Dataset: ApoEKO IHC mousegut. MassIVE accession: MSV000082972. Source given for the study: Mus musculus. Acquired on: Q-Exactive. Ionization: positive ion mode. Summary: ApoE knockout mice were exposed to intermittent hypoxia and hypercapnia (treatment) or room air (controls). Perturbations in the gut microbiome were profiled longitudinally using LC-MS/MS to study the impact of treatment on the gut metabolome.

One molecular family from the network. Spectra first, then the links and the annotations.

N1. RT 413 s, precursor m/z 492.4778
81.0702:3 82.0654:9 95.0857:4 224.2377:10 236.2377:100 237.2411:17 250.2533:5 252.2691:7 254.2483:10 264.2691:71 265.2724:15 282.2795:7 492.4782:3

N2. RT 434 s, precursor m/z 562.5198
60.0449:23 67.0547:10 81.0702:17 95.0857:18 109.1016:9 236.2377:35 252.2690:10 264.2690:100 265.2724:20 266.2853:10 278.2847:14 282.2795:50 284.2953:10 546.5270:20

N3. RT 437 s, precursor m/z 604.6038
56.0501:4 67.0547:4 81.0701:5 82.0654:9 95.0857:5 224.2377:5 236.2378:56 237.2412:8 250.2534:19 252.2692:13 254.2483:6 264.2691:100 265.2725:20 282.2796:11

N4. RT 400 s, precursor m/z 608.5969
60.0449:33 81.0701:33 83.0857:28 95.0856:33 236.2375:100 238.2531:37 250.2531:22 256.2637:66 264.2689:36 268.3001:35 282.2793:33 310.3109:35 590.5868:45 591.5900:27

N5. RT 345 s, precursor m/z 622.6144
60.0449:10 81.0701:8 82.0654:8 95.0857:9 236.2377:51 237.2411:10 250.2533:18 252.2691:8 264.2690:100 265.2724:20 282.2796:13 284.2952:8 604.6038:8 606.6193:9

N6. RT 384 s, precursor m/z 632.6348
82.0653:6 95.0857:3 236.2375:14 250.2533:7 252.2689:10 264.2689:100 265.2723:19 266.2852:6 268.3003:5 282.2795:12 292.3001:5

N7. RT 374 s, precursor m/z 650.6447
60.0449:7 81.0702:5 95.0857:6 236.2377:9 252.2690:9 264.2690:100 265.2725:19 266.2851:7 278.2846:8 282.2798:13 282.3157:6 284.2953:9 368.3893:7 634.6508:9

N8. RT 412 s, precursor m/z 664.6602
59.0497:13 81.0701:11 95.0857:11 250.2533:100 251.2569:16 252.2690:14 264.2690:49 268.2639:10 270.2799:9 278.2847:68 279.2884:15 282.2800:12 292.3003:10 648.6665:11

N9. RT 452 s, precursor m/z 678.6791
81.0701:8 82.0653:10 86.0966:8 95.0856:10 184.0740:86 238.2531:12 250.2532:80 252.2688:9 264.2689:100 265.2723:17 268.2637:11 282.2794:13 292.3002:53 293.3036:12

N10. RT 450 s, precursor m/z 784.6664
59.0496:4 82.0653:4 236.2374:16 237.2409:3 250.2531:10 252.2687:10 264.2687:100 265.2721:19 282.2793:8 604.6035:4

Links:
N3 to N5: +18.0106, +H2O
N5 to N7: +28.0303, +C2H4
N2 to N5: +60.0946, +C4H12
N5 to N9: +56.0647, +C4H8
N5 to N8: +42.0458, +C3H6
N4 to N5: +14.0175, +CH2
N3 to N6: +28.0309, +C2H4
N3 to N10: +180.0626, +C6H12O6
N1 to N3: +112.1260, +C8H16

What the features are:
N5: [M+H]+ of Cer 40:1;O2, C40H79NO3 (rule-based lipid annotation).
N3: Peaks explained: 264.2691 C18H34N+, 250.2534 C17H32N+, 236.2378 C16H30N+. Cer 40:1;O2, C40H79NO3, [M+H-H2O]+; ceramide by its class-specific fragments.
N7: Main product ions: 282.2798 C18H36NO+, 264.2690 C18H34N+, 252.2690 C17H34N+. Lipid: Cer 18:1;O2/24:0 (C42H83NO3, [M+H]+).
N2: Fragment formulas: 282.2795 C18H36NO+, 264.2690 C18H34N+, 236.2377 C16H30N+. [M+H]+ of Cer 36:3;O2, C36H67NO3 (rule-based lipid annotation). Only the total of carbons and double bonds is known.
N9: Peaks explained: 292.3002 C20H38N+, 264.2689 C18H34N+, 250.2532 C17H32N+. Level 3: Cer 44:1;O2 | C44H87NO3 | [M+H]+.
N8: Level 3: Cer 43:1;O2 | C43H85NO3 | [M+H]+.
N4: Fragments: 590.5868 C39H76NO2+, 268.3001 C18H38N+, 264.2689 C18H34N+, 256.2637 C16H34NO+, 238.2531 C16H32N+, 236.2375 C16H30N+. Lipid: Cer 39:1;O2 (C39H77NO3, [M+H]+).
N6: ceramide; Cer 18:1;O2/24:0; C42H83NO3; [M+H-H2O]+.
N10: Level 3: HexCer 18:1;O2/22:0 | C46H89NO8 | [M+H]+.
N1: Fragments are those of a ceramide. Mass fits Cer 32:1;O2, C32H63NO3, as [M+H-H2O]+. Sum composition; the individual chains are not resolved.
